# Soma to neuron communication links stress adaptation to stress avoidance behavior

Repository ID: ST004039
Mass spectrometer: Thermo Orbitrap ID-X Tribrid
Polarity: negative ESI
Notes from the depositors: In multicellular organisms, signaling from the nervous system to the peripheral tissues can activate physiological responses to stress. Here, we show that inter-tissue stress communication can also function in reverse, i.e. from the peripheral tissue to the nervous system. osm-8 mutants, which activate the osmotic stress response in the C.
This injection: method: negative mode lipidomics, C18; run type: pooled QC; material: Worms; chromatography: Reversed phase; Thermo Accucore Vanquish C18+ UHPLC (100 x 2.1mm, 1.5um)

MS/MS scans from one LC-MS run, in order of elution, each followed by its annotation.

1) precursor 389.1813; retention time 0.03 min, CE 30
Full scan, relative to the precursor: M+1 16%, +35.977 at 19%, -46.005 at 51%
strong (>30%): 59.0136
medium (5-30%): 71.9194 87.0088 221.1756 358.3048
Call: Fragment formulas: 221.1756 C11H25O4-, 87.0088 C3H3O3-, 59.0136 C2H3O2-. Tentative composition C18H29O9-.

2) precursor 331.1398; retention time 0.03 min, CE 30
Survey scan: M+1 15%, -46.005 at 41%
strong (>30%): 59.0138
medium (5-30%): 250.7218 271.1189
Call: Assigned ions: 271.1189 C13H19O6-, 59.0138 C2H3O2-. Ion formula C15H23O8-; adduct and structure open.

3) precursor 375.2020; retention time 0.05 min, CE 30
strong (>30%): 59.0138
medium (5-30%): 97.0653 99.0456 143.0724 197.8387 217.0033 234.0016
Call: Peaks explained: 99.0456 C5H7O2-, 59.0138 C2H3O2-. Ion formula C18H31O8-; adduct and structure open.
